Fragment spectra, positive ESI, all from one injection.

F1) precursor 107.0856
53.0392:2
56.9653:6
60.0448:4
64.9550:2
65.0390:7 C5H5+ loss of C3H6
67.0546:7 C5H7+ loss of C3H4
72.9374:1
79.0545:94 C6H7+ loss of C2H4
80.0577:2
84.0153:1
87.0044:8
88.0760:2
88.9529:1
91.0543:100 C7H7+ loss of CH4
92.0573:2
92.0624:2
95.0492:12
97.0077:4
105.0446:2
105.0700:44
107.0856:93 C8H11+ (precursor)
Interpretation: Ion formula C8H11+; adduct and structure open. Eluted at 62 s.
Ranked candidates for C8H12O [M+H-H2O]+: 2,5-dimethylcyclohexa-2,4-dien-1-ol, CC1=CC=C(C)C(O)C1, p=0.07; 1,5-dimethylcyclohexa-2,4-dien-1-ol, CC1=CC=CC(C)(O)C1, p=0.06; 1,4-dimethylcyclohexa-2,4-dien-1-ol, CC1=CCC(C)(O)C=C1, p=0.05; none of these, p=0.82

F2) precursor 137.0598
55.0184:2 C3H3O+ loss of C5H6O
55.9349:3
56.9653:7
67.0546:6 C5H7+ loss of C3H2O2
79.0545:6 C6H7+ loss of C2H2O2
81.0338:1
81.0701:17 C6H9+ loss of C2O2
88.9687:1
91.0543:11 C7H7+ loss of CH2O2
93.0700:6 C7H9+ loss of CO2
94.0288:5
94.0414:4 C6H6O+•
95.0494:4 C6H7O+ loss of C2H2O
95.0857:5
96.0444:1
97.9914:1
108.0333:2
109.0649:21 C7H9O+ loss of CO
109.1012:2
110.0601:2
111.0385:1
112.0282:2
114.9709:6
116.0018:1
116.0313:2
117.0386:9
119.0494:4 C8H7O+ loss of H2O
120.0445:11
122.0363:17 C7H6O2+•
125.0180:2
125.0361:2
126.0435:3
127.0753:1
128.9507:6
134.9963:1
137.0598:100 C8H9O2+ (precursor)
Interpretation: Ion formula C8H9O2+; adduct and structure open. Eluted at 74 s.

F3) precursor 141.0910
55.0184:9 C3H3O+ loss of C5H10O
55.0548:1
56.9427:2
56.9653:3
57.0340:2
67.0547:5 C5H7+ loss of C3H6O2
69.0702:1
71.0495:2
72.9374:5
74.0967:6
79.0544:2
81.0701:22 C6H9+ loss of C2H4O2
85.0286:8 C4H5O2+ loss of C4H8
90.9477:3
93.0701:1
94.0652:3
95.0493:5 C6H7O+ loss of C2H6O
95.0856:26 C7H11+ loss of CH2O2
97.0649:100 C6H9O+ loss of C2H4O
98.0681:4
99.0805:4
100.0241:2
112.0472:1
112.0757:4
113.0961:10 C7H13O+ loss of CO
113.9637:13
116.9659:4
117.0384:2
117.9661:2
118.9623:1
122.0600:2
123.0444:1
123.0805:12 C8H11O+ loss of H2O
130.0462:2
131.9743:6
141.0910:10 C8H13O2+ (precursor)
Interpretation: Ion formula C8H13O2+; adduct and structure open. Eluted at 76 s.

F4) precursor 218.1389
55.0548:1
71.0494:2
72.0811:15
81.0700:2
86.0965:3
93.0699:2
95.0493:2
95.0855:4
97.0649:2
99.0441:29 C5H7O2+
101.0597:1
109.1014:1
118.0862:3
119.0854:4
120.0809:3
123.0804:8 C8H11O+ loss of C2H9NO3
125.0596:5 C7H9O2+ loss of C3H11NO2
127.0754:7 C7H11O2+ loss of C3H9NO2
129.1024:1
137.0961:7 C9H13O+ loss of CH7NO3
141.0910:5 C8H13O2+ loss of C2H7NO2
147.0805:3
154.9418:2
155.1067:14 C9H15O2+ loss of CH5NO2
165.0911:28 C10H13O2+ loss of 2 H2O + NH3
172.9528:6
183.1016:100 C10H15O3+ loss of H2O + NH3
184.1048:5
190.9648:2
194.9434:4
201.1122:1
Interpretation: C10H20NO4+; most likely C10H16O4 as [M+NH4]+. No structure assigned. Eluted at 79 s.
Ranked candidates for C10H16O4 [M+NH4]+: 6,9-dioxo-decanoic acid, CC(=O)CCC(=O)CCCCC(=O)O, p=0.17; none of these, p=0.83

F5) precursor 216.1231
55.0548:9 C4H7+
56.9654:4
69.0701:8 C5H9+
70.0655:12
72.0811:82
79.0545:4 C6H7+
81.0703:7 C6H9+
83.0493:11 C5H7O+
84.0810:11
86.0966:34
93.0699:21 C7H9+
95.0492:25 C6H7O+
95.0854:4 C7H11+
97.0649:13 C6H9O+
99.0442:35 C5H7O2+
101.0598:34 C5H9O2+
107.0854:13 C8H11+
109.0649:13 C7H9O+
111.0807:16 C7H11O+
113.0596:4
116.0708:19
118.0861:18
120.0808:4
121.0649:13 C8H9O+ loss of C2H9NO3
123.0439:4
125.0958:8 C8H13O+ loss of C2H5NO3
129.1024:12
135.0803:22 C9H11O+ loss of CH7NO3
139.0754:24 C8H11O2+ loss of C2H7NO2
141.0545:16 C7H9O3+ loss of C3H9NO
143.1182:4
153.0912:29 C9H13O2+ loss of CH5NO2
163.0755:23 C10H11O2+ loss of 2 H2O + NH3
179.1068:4
181.0860:100 C10H13O3+ loss of H2O + NH3
199.0965:20 C10H15O4+ loss of NH3
Interpretation: Ion formula C10H18NO4+; adduct and structure open. Eluted at 80 s.

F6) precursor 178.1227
56.9654:1
58.0656:19 C3H8N+
59.0735:2
88.0218:1
91.0543:11 C7H7+ loss of C4H9NO
113.9639:1
119.0492:46 C8H7O+ loss of C3H9N
120.0526:2
128.9509:1
131.9746:2
133.0647:1
142.0946:1
146.9613:1
147.0442:2
149.9847:1
160.0755:1
161.0602:1
172.9523:1
178.1227:100 C11H16NO+ (precursor)
Interpretation: Ion formula C11H16NO+; adduct and structure open. Eluted at 81 s.
Ranked candidates for C11H16NO [M]+: (3-formylphenyl)methyl-trimethylazanium, C[N+](C)(C)Cc1cccc(C=O)c1, p=0.31; (2-formylphenyl)methyl-trimethylazanium, C[N+](C)(C)Cc1ccccc1C=O, p=0.27; trimethyl(phenacyl)azanium, C[N+](C)(C)CC(=O)c1ccccc1, p=0.16; (4-formylphenyl)methyl-trimethylazanium, C[N+](C)(C)Cc1ccc(C=O)cc1, p=0.04; none of these, p=0.22

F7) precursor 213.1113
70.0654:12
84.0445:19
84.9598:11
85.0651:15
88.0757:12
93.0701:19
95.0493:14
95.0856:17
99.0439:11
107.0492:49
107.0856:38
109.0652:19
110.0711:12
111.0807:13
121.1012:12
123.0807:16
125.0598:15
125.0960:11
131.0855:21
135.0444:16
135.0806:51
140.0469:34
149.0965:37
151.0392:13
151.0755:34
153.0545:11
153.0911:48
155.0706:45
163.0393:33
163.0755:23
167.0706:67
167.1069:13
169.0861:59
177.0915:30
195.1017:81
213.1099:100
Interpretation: No annotation. Eluted at 83 s.

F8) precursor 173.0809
55.0548:4 C4H7+
56.9654:8
67.0547:6 C5H7+
71.0496:6 C4H7O+
72.0812:5
79.0546:5 C6H7+ loss of C2H6O4
81.0702:45 C6H9+ loss of C2H4O4
83.0495:5 C5H7O+ loss of C3H6O3
84.0811:7
85.0287:5 C4H5O2+ loss of C4H8O2
85.0651:7 C5H9O+ loss of C3H4O3
86.0967:5
91.0546:4
93.0701:8 C7H9+ loss of CH4O4
95.0491:7 C6H7O+ loss of C2H6O3
95.0857:12 C7H11+ loss of CH2O4
97.0650:19 C6H9O+ loss of C2H4O3
99.0442:10 C5H7O2+ loss of C3H6O2
109.0650:74 C7H9O+ loss of CH2O2 + H2O
109.1012:8
111.0443:27 C6H7O2+ loss of C2H6O2
122.0194:27
127.0755:29 C7H11O2+ loss of CH2O2
128.0706:5
130.0465:7
132.0036:9
137.0599:100 C8H9O2+ loss of 2 H2O
137.0959:5
138.0257:8
139.0519:4
148.9772:7
149.9409:4
150.0145:49
155.0705:19 C8H11O3+ loss of H2O
155.1069:22
173.0809:12 C8H13O4+ (precursor)
Interpretation: Ion formula C8H13O4+; adduct and structure open. Eluted at 84 s.

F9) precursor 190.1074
55.0548:3
56.9655:1
69.0703:1
72.0812:72 C4H10N+
81.0702:13 C6H9+
84.9601:3
85.0285:1
86.0966:3
93.0699:4
95.0492:1
97.1013:3
105.9632:13
107.0859:2
109.0650:17 C7H9O+ loss of CH7NO3
111.0441:9 C6H7O2+ loss of C2H9NO2
116.9663:6
118.0865:7 C5H12NO2+ loss of C3H4O2
121.9665:9
125.0959:2
127.0755:17 C7H11O2+ loss of CH5NO2
137.0599:100 C8H9O2+ loss of 2 H2O + NH3
138.0631:5
139.9824:10
144.0118:2
144.1021:86 C7H14NO2+ loss of CH2O2
145.1040:3
148.9772:1
149.9530:3
155.0705:39 C8H11O3+ loss of H2O + NH3
155.1068:3
162.0550:3
167.9637:3
167.9774:17
173.0812:98 C8H13O4+ loss of NH3
174.0848:4
190.1077:2 C8H16NO4+ (precursor)
Interpretation: Ion formula C8H16NO4+; adduct and structure open. Eluted at 85 s.

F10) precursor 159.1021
55.0184:3
55.9350:19
56.9654:4
67.0547:3
71.0495:3
72.9375:14
79.0182:5 C5H3O+ loss of C3H12O2
79.0545:4
81.0701:48 C6H9+ loss of C2H6O3
84.0447:3
85.0286:14 C4H5O2+ loss of C4H10O
88.0233:3
88.9686:5
90.9479:12
95.0857:44 C7H11+ loss of CH2O2 + H2O
97.0078:5
97.0650:66 C6H9O+ loss of C2H6O2
98.0683:3
99.0805:6 C6H11O+ loss of C2H4O2
105.0700:2
106.9920:4
107.9506:4
108.9582:4
113.0964:3
113.9638:58
123.0806:52 C8H11O+ loss of 2 H2O
125.0026:12
125.9610:6
128.9509:21
131.9744:32
135.9455:11
141.0911:100 C8H13O2+ loss of H2O
141.9588:4
142.0947:3
146.9615:18
153.9562:8
Interpretation: C8H15O3+; most likely C8H14O3 as [M+H]+. No structure assigned. Eluted at 86 s.

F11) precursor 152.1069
55.0183:1 C3H3O+ loss of C6H11N
56.9653:3
65.0390:1 C5H5+ loss of C4H9NO
67.0547:2 C5H7+ loss of C4H7NO
70.9422:1
79.0544:3 C6H7+ loss of C3H7NO
81.0703:3 C6H9+ loss of C3H5NO
84.0810:1 C5H10N+ loss of C4H4O
88.0230:2
91.0543:2 C7H7+ loss of C2H7NO
93.0700:6 C7H9+ loss of C2H5NO
95.0493:24 C6H7O+ loss of C3H7N
95.0856:3 C7H11+ loss of C2H3NO
105.0700:3 C8H9+ loss of CH5NO
107.0496:1 C7H7O+ loss of C2H7N
107.0856:5 C8H11+ loss of CH3NO
109.0526:5 C6H7NO+•
109.0649:5 C7H9O+ loss of C2H5N
111.0441:7
111.0804:3 C7H11O+ loss of C2H3N
111.9684:3
117.0386:1
118.0462:1
122.0307:1
123.0805:13 C8H11O+ loss of CH3N
124.0840:3
125.0598:6
125.0961:1 C8H13O+ loss of HCN
128.0194:2
129.0384:2
129.9791:1
130.0461:1
131.0360:1
135.0806:3 C9H11O+ loss of NH3
138.0439:2
152.1072:100 C9H14NO+ (precursor)
Interpretation: C9H14NO+; most likely C9H13NO as [M+H]+. No structure assigned. Eluted at 94 s.

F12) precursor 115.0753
55.0548:4
56.9654:11
67.0547:2
69.0703:100 C5H9+ loss of CH2O2
70.0655:6
70.0736:3
71.0295:8
72.0283:1
72.9375:2
73.0652:15 C4H9O+ loss of C2H2O
80.0347:2
90.9478:1
91.0575:4
97.0649:6 C6H9O+ loss of H2O
115.0755:7 C6H11O2+ (precursor)
Interpretation: C6H11O2+; most likely C6H10O2 as [M+H]+. No structure assigned. Eluted at 95 s.
Ranked candidates for C6H10O2 [M+H]+: Caprolactone, O=C1CCCCCO1, p=0.27; 5-Hexanolide, CC1CCCC(=O)O1, p=0.05; Gamma-Caprolactone, CCC1CCC(=O)O1, p=0.04; none of these, p=0.64

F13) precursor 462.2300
70.0655:52
72.0811:20
74.0605:6
84.0446:6
84.0811:18
85.0288:5 C4H5O2+
86.0966:57
87.0998:13
101.0711:6
110.0712:17
116.0708:7
120.0810:12
129.1025:19
133.0609:20
135.0807:9 C9H11O+
136.0760:12
159.1166:6 C12H15+
161.0965:5 C11H13O+
165.0911:6 C10H13O2+
173.1324:6 C13H17+
175.0756:10 C11H11O2+
175.1120:7 C12H15O+
187.1114:9 C13H15O+
187.1442:34
188.1477:23
201.1273:10 C14H17O+
203.1067:13 C13H15O2+
205.0476:8
215.1395:18
216.1424:15
217.1192:49
229.1214:10 C15H17O2+
246.1453:13
247.1305:26
263.1401:5
265.1434:100 C15H21O4+
Interpretation: Ion formula C21H36NO10+; adduct and structure open. Eluted at 95 s.

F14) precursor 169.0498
65.0391:1
67.0546:1
68.9974:2
71.0495:2
79.0545:3
81.0337:7 C5H5O+ loss of C3H4O3
81.0701:8 C6H9+ loss of C2O4
83.0494:2
84.9599:2
95.0493:2
95.0856:5
98.0363:2
99.0442:4
105.0700:2
107.0856:3
109.0286:41 C6H5O2+ loss of C2H4O2
109.0649:41
109.1012:1
110.0312:1
110.0682:2
111.0078:4
111.0442:23 C6H7O2+ loss of C2H2O2
123.0448:1
123.0805:19
123.1169:2
125.0600:1
126.0312:21 C6H6O3+•
127.0402:1
141.0547:100 C7H9O3+ loss of CO
141.0908:5
142.0580:4
151.0391:2
151.0755:13
154.0263:6
155.0340:2
169.0497:54 C8H9O4+ (precursor)
Interpretation: C8H9O4+; most likely C8H8O4 as [M+H]+. No structure assigned. Eluted at 99 s.
Ranked candidates for C8H8O4 [M+H]+: 2,6-Dimethoxyquinone, COC1=CC(=O)C=C(OC)C1=O, p=0.18; 2,5-Dimethoxy-1,4-benzoquinone, COC1=CC(=O)C(OC)=CC1=O, p=0.14; 4,5-dimethoxycyclohexa-3,5-diene-1,2-dione, COC1=CC(=O)C(=O)C=C1OC, p=0.05; 3,5-dimethoxycyclohexa-3,5-diene-1,2-dione, COC1=CC(=O)C(=O)C(OC)=C1, p=0.04; none of these, p=0.59

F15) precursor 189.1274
67.0546:3 C5H7+
69.0338:3 C4H5O+
81.0700:3 C6H9+
82.0734:3
86.0965:10
93.0701:3 C7H9+ loss of C6H8O
96.0888:4
97.1015:3 C7H13+ loss of C6H4O
105.0700:7 C8H9+ loss of C5H8O
107.0857:6 C8H11+ loss of C5H6O
117.0700:3 C9H9+ loss of C4H8O
119.0856:10 C9H11+ loss of C4H6O
121.9661:3
123.0806:5 C8H11O+ loss of C5H6
124.0839:11
125.0960:6 C8H13O+ loss of C5H4
129.0698:3 C10H9+ loss of C3H8O
131.0860:4 C10H11+ loss of C3H6O
133.0647:3 C9H9O+ loss of C4H8
133.1012:3
135.0806:5 C9H11O+ loss of C4H6
143.0859:3 C11H11+ loss of C2H6O
143.1180:4
145.1012:19 C11H13+ loss of C2H4O
146.0604:3
147.0808:5 C10H11O+ loss of C3H6
147.1169:17 C11H15+ loss of C2H2O
152.0787:4
153.0914:7
156.0936:24 C12H12+•
159.1170:13 C12H15+ loss of CH2O
161.0962:3 C11H13O+ loss of C2H4
171.1169:63 C13H15+ loss of H2O
172.1201:3
174.1041:5
189.1275:100 C13H17O+ (precursor)
Interpretation: Level 4: C13H17O+. Eluted at 110 s.

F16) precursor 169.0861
55.0183:2 C3H3O+
56.9653:4
57.0340:3 C3H5O+
65.0390:3 C5H5+
67.0547:5 C5H7+
71.0495:5 C4H7O+ loss of C5H6O2
79.0545:11 C6H7+ loss of C3H6O3
81.0701:17 C6H9+ loss of C3H4O3
83.0492:2 C5H7O+ loss of C4H6O2
84.9599:4
93.0700:3 C7H9+ loss of C2H4O3
95.0492:3 C6H7O+ loss of C3H6O2
95.0856:54 C7H11+ loss of C2H2O3
97.0649:6 C6H9O+ loss of C3H4O2
99.0441:22 C5H7O2+ loss of C4H6O
105.0700:13 C8H9+ loss of CH2O2 + H2O
109.0285:10 C6H5O2+ loss of C3H8O
109.0648:14 C7H9O+ loss of C2H4O2
111.0441:18 C6H7O2+ loss of C3H6O
111.0804:4 C7H11O+ loss of C2H2O2
113.0597:3
123.0805:100 C8H11O+ loss of CH2O2
124.0839:3
125.0599:14 C7H9O2+ loss of C2H4O
126.0312:6
127.0756:3 C7H11O2+ loss of C2H2O
133.0647:4 C9H9O+ loss of 2 H2O
141.0546:28
141.0910:21 C8H13O2+ loss of CO
143.0702:3
145.0332:3
149.0601:3
151.0393:3
151.0755:25 C9H11O2+ loss of H2O
155.0335:2
169.0863:16 C9H13O3+ (precursor)
Interpretation: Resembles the [M+H]+ spectrum of Terrein (CCCC1CC(=O)C(=O)C1=O, m/z 155.0703); the precursor differs by +CH2. Ion C9H13O3+, neutral C9H12O3. The scaffold is a hypothesis. Eluted at 110 s.

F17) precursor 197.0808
55.0184:2
73.0287:30 C3H5O2+
91.0390:1
110.0363:2
111.0442:1
125.0598:30 C7H9O2+ loss of C3H4O2
137.0598:2
137.0962:1
149.0598:2
151.0391:100 C8H7O3+ loss of C2H6O
151.0746:4 C9H11O2+ loss of CH2O2
152.0423:2
179.0704:36 C10H11O3+ loss of H2O
180.0736:1
182.0575:2
197.0808:12 C10H13O4+ (precursor)
Interpretation: Ion formula C10H13O4+; adduct and structure open. Class: Organooxygen compounds. Eluted at 111 s.

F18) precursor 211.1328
71.0495:11 C4H7O+
72.0811:2
81.0701:1
83.0492:1
84.0809:2
91.0543:1
93.0700:8 C7H9+
95.0492:39 C6H7O+
95.0856:5 C7H11+
99.0441:100 C5H7O2+
100.0473:1
105.0699:2
107.0856:4
109.0649:23 C7H9O+
109.1012:3
111.0805:4
120.0809:3
123.0804:3
133.1012:9
135.0804:21 C9H11O+ loss of C3H8O2
147.0803:1
151.0759:2
151.1119:12 C10H15O+ loss of C2H4O2
153.0911:16 C9H13O2+ loss of C3H6O
158.1177:1
165.0908:1
169.1224:26 C10H17O2+ loss of C2H2O
175.1118:4 C12H15O+ loss of 2 H2O
193.0861:2
193.1224:4 C12H17O2+ loss of H2O
211.1313:4 C12H19O3+ (precursor)
Interpretation: Ion formula C12H19O3+; adduct and structure open. Eluted at 112 s.

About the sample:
Organism: Homo sapiens
Acquired on: Q Exactive
Extract: ethanol-water (9:1)
Method: C18 positive ESI, Q Exactive
Material: vagina
Clinical group: healthy
Study: Amerindians UrbanizationGradient
Tags: feces, urine, skin, urban
